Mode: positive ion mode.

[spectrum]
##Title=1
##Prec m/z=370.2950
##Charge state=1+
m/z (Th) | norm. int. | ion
60.081 | 0.14 | C3H10N+
85.028 | 1.00 | C4H5O2+
86.032 | 0.03 | 
91.057 | 0.03 | 
109.101 | 0.03 | 
121.101 | 0.03 | 
135.117 | 0.03 | 
144.102 | 0.03 | 
191.179 | 0.04 | C14H23+
209.190 | 0.03 | 
285.009 | 0.03 | 
311.221 | 0.09 | C18H31O4+ loss of C3H9N
370.295 | 0.74 | C21H40NO4+ (precursor)
Call: CAR 14:1, C21H39NO4, [M+H]+; acylcarnitine by its class-specific fragments. Double-bond position and branching are not determined. CE 27.5.

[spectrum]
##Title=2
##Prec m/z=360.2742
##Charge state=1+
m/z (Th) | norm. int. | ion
60.081 | 0.13 | C3H10N+
85.028 | 1.00 | C4H5O2+
98.984 | 0.07 | 
129.018 | 0.10 | C5H5O4+
145.049 | 0.10 | C6H9O4+
185.080 | 0.07 | C9H13O4+
360.274 | 0.99 | C19H38NO5+ (precursor)
Call: Level 3: CAR 12:0;O | C19H37NO5 | [M+H]+. CE 27.5.

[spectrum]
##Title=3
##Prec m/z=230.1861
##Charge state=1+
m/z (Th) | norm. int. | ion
70.065 | 0.06 | C4H8N+
72.081 | 0.15 | C4H10N+
84.081 | 1.00 | C5H10N+
86.096 | 0.16 | C5H12N+
102.055 | 0.07 | C4H8NO2+
110.096 | 0.20 | C7H12N+
130.086 | 0.17 | C6H12NO2+
141.138 | 0.06 | C8H17N2+ loss of C3H7NO2
144.102 | 0.03 | 
161.128 | 0.07 | C7H17N2O2+ loss of C4H7N
199.144 | 0.13 | C10H19N2O2+ loss of CH5N
230.186 | 0.12 | C11H24N3O2+ (precursor)
Call: The ion is C11H24N3O2+. Confidence 0.95. CE 27.5.

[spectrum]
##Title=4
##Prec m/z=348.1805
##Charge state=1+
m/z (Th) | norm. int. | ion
55.018 | 0.06 | C3H3O+
99.044 | 1.00 | C5H7O2+
121.065 | 0.07 | C8H9O+
149.060 | 0.03 | 
175.075 | 0.03 | 
193.086 | 0.10 | C11H13O3+
237.112 | 0.08 | C13H17O4+
Call: The ion is C19H26NO5+. Confidence 0.99. CE 27.5.

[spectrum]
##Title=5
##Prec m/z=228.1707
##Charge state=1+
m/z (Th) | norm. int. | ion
67.054 | 0.12 | C5H7+
72.081 | 1.00 | C4H10N+
81.070 | 0.14 | C6H9+
83.085 | 0.14 | C6H11+
84.081 | 0.27 | C5H10N+
95.085 | 0.37 | C7H11+
109.101 | 0.27 | C8H13+
129.066 | 0.35 | C5H9N2O2+ loss of C6H13N
133.101 | 0.12 | C10H13+ loss of CH9N3O2
139.123 | 0.21 | C8H15N2+ loss of C3H7NO2
157.097 | 0.79 | C7H13N2O2+ loss of C4H9N
175.148 | 0.25 | 
228.171 | 0.27 | C11H22N3O2+ (precursor)
Call: The ion is C11H22N3O2+. Another ion of the same compound would help confirm this. Confidence 0.90. CE 27.5.

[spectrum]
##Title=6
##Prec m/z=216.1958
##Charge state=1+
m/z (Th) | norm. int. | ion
70.065 | 0.05 | C4H8N+
72.044 | 0.02 | C3H6NO+
86.060 | 0.04 | C4H8NO+
87.044 | 0.03 | C4H7O2+
88.076 | 0.27 | C4H10NO+
100.076 | 0.02 | C5H10NO+
111.044 | 0.05 | 
118.086 | 0.05 | C5H12NO2+ loss of C7H14
155.070 | 0.09 | 
156.149 | 0.06 | 
156.175 | 0.17 | C10H22N+ loss of C2H4O2
161.109 | 0.05 | 
172.169 | 0.05 | C10H22NO+ loss of C2H4O
173.081 | 0.06 | 
189.091 | 0.08 | 
198.185 | 0.06 | C12H24NO+ loss of H2O
216.196 | 1.00 | C12H26NO2+ (precursor)
Call: The ion is C12H26NO2+. Confidence 0.93. CE 27.5.

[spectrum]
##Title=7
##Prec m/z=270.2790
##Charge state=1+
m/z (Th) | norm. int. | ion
57.070 | 0.10 | C4H9+
71.086 | 0.15 | C5H11+
158.154 | 0.25 | C9H20NO+
270.279 | 1.00 | C17H36NO+ (precursor)
Call: Ion C17H36NO+, likely [M+H]+ of C17H35NO; structure open. Confidence 0.97. CE 27.5.
Possible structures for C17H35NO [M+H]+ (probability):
  N,N-bis(2-ethylhexyl)formamide, CCCCC(CC)CN(C=O)CC(CC)CCCC: 28%
  N,N-dioctylformamide, CCCCCCCCN(C=O)CCCCCCCC: 6%
  N-octylnonanamide, CCCCCCCCNC(=O)CCCCCCCC: 4%
  none of these: 62%

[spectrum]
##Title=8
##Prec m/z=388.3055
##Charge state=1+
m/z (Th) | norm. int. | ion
60.081 | 0.15 | C3H10N+
74.096 | 0.03 | 
85.028 | 0.98 | C4H5O2+
89.059 | 0.04 | 
103.039 | 0.04 | C4H7O3+
133.086 | 0.03 | 
145.049 | 0.09 | C6H9O4+
311.222 | 0.04 | C18H31O4+ loss of C3H11NO
388.305 | 1.00 | C21H42NO5+ (precursor)
Call: CAR 14:0;O, C21H41NO5, [M+H]+; acylcarnitine by its class-specific fragments. Only the carbons, unsaturation and extra oxygens of the chain are known. CE 27.5.

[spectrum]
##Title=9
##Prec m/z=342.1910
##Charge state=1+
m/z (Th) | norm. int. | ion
60.081 | 0.15 | C3H10N+
85.028 | 1.00 | C4H5O2+
121.065 | 0.10 | C8H9O+
181.158 | 0.06 | C12H21O+
240.232 | 0.18 | 
283.191 | 0.10 | C16H27O4+ loss of CHNO2
342.192 | 0.37 | C17H28NO6+ (precursor)
Call: Lipid: CAR 10:3;O2 (C17H27NO6, [M+H]+). Only the carbons, unsaturation and extra oxygens of the chain are known. CE 27.5.

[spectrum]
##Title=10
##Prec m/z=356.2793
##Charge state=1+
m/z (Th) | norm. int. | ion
73.028 | 0.36 | C3H5O2+
85.028 | 1.00 | C4H5O2+
89.060 | 0.22 | 
356.280 | 0.77 | C20H38NO4+ (precursor)
Call: The ion is C20H38NO4+. Confidence 0.98. CE 27.5.

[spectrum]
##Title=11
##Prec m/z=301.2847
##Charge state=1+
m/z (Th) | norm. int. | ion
240.232 | 1.00 | C15H30NO+ loss of C2H7NO
241.236 | 0.07 | 
301.285 | 0.12 | C17H37N2O2+ (precursor)
Call: Ion C17H37N2O2+, likely [M+H]+ of C17H36N2O2; structure open. Confidence 0.97. CE 27.5.
Possible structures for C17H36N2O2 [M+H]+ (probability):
  lauramidopropyl dimethylamine oxide, CCCCCCCCCCCC(=O)NCCC[N+](C)(C)[O-]: 35%
  N-[3-(2-hydroxyethylamino)propyl]dodecanamide, CCCCCCCCCCCC(=O)NCCCNCCO: 5%
  none of these: 60%

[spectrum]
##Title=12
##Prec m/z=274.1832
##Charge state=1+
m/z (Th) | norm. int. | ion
81.070 | 0.46 | C6H9+
95.085 | 0.41 | C7H11+
119.086 | 0.27 | C9H11+
137.132 | 1.00 | C10H17+
161.132 | 0.60 | C12H17+
179.143 | 0.44 | C12H19O+ loss of C2H9NOS
257.157 | 0.30 | C14H25O2S+ loss of NH3
Call: Tentative composition C14H28NO2S+. Confidence 0.65. CE 27.5.

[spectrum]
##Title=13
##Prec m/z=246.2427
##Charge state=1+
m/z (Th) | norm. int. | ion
57.070 | 0.01 | C4H9+
70.065 | 0.02 | 
71.085 | 0.01 | C5H11+
72.081 | 0.07 | 
84.081 | 0.08 | 
85.028 | 0.01 | 
86.096 | 0.02 | 
88.076 | 0.06 | 
102.091 | 0.03 | 
106.086 | 0.05 | 
126.091 | 0.01 | 
130.086 | 0.01 | 
202.216 | 0.01 | C12H28NO+ loss of C2H4O
228.232 | 0.06 | C14H30NO+ loss of H2O
246.242 | 1.00 | C14H32NO2+ (precursor)
Call: The ion is C14H32NO2+. Confidence 1.00. CE 27.5.

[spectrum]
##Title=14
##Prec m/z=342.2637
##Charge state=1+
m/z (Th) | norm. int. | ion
57.070 | 0.06 | C4H9+
60.081 | 0.15 | C3H10N+
69.008 | 0.05 | 
85.028 | 1.00 | C4H5O2+
121.065 | 0.06 | C8H9O+
181.159 | 0.06 | C12H21O+
240.232 | 0.16 | C15H30NO+
283.190 | 0.12 | C16H27O4+ loss of C3H9N
342.263 | 0.51 | C19H36NO4+ (precursor)
Call: acylcarnitine; CAR 12:1; C19H35NO4; [M+H]+. CE 27.5.

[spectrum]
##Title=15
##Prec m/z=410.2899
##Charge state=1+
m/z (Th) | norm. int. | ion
60.081 | 0.09 | C3H10N+
67.054 | 0.16 | C5H7+
81.070 | 0.07 | C6H9+
85.028 | 0.10 | C4H5O2+
91.054 | 0.07 | C7H7+
95.085 | 0.07 | C7H11+
109.101 | 0.16 | C8H13+
119.085 | 0.10 | C9H11+
133.101 | 0.11 | C10H13+
139.915 | 0.07 | 
189.163 | 0.20 | C14H21+
410.289 | 1.00 | C23H40NO5+ (precursor)
Call: CAR 16:3;O, C23H39NO5, [M+H]+; acylcarnitine by its class-specific fragments. Only the carbons, unsaturation and extra oxygens of the chain are known. CE 27.5.

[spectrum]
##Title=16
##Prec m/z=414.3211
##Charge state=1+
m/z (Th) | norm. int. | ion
60.081 | 0.13 | C3H10N+
67.054 | 0.07 | C5H7+
69.070 | 0.08 | C5H9+
81.070 | 0.15 | C6H9+
83.085 | 0.07 | C6H11+
85.028 | 0.21 | C4H5O2+
95.085 | 0.30 | C7H11+
97.101 | 0.12 | C7H13+
109.101 | 0.15 | C8H13+
111.117 | 0.09 | C8H15+
119.085 | 0.20 | C9H11+
123.117 | 0.11 | 
137.132 | 0.08 | C10H17+
145.050 | 0.03 | C6H9O4+
193.195 | 0.10 | C14H25+
211.205 | 0.14 | C14H27O+
355.247 | 0.06 | C20H35O5+ loss of C3H9N
414.321 | 1.00 | C23H44NO5+ (precursor)
Call: acylcarnitine; CAR 16:1;O; C23H43NO5; [M+H]+. CE 27.5.

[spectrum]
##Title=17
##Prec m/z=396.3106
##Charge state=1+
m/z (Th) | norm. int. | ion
60.081 | 0.18 | C3H10N+
68.888 | 0.08 | 
69.070 | 0.07 | C5H9+
85.028 | 1.00 | C4H5O2+
101.060 | 0.12 | C5H9O2+
184.073 | 0.08 | 
396.310 | 0.76 | C23H42NO4+ (precursor)
Call: The ion is C23H42NO4+. Class: Fatty Acyls. Confidence 1.00. CE 27.5.

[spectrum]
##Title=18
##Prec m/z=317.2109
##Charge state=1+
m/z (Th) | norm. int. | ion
85.028 | 0.38 | C4H5O2+
95.085 | 0.49 | C7H11+
109.101 | 0.34 | C8H13+
113.096 | 0.38 | C7H13O+
137.096 | 0.57 | C9H13O+
299.200 | 1.00 | C20H27O2+ loss of H2O
317.210 | 0.55 | C20H29O3+ (precursor)
Call: Ion C20H29O3+, likely [M+H]+ of C20H28O3; structure open. Confidence 0.71. CE 27.5.
Possible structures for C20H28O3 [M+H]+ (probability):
  5,6-epoxyretinoate, CC(C=CC12OC1(C)CCCC2(C)C)=CC=CC(C)=CC(=O)O: 25%
  CCCCCc1cc(O)c2c(c1)OC(C)(C)C1CCC(=O)CC21: 6%
  none of these: 69%

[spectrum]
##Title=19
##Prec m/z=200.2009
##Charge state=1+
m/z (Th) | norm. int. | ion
57.070 | 0.02 | C4H9+
70.065 | 0.02 | C4H8N+
71.085 | 0.02 | C5H11+
72.044 | 0.01 | C3H6NO+
81.070 | 0.01 | C6H9+
86.060 | 0.01 | C4H8NO+
87.044 | 0.02 | 
88.076 | 0.07 | C4H10NO+
102.091 | 0.01 | C5H12NO+ loss of C7H14
127.086 | 0.01 | 
130.050 | 0.01 | 
137.096 | 0.01 | 
141.102 | 0.02 | 
155.081 | 0.02 | 
176.983 | 0.01 | 
200.201 | 1.00 | C12H26NO+ (precursor)
Call: Ion C12H26NO+, likely [M+H]+ of C12H25NO; structure open. Confidence 0.95. CE 27.5.
Possible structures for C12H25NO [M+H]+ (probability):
  4-octylmorpholine, CCCCCCCCN1CCOCC1: 29%
  Dodecanamide, CCCCCCCCCCCC(N)=O: 6%
  none of these: 65%

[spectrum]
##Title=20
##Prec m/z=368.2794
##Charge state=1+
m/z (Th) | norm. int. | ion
60.081 | 0.18 | C3H10N+
85.028 | 1.00 | C4H5O2+
101.060 | 0.10 | C5H9O2+
189.163 | 0.10 | C14H21+
368.279 | 0.75 | C21H38NO4+ (precursor)
Call: The ion is C21H38NO4+. Class: Fatty Acyls. Confidence 1.00. CE 27.5.
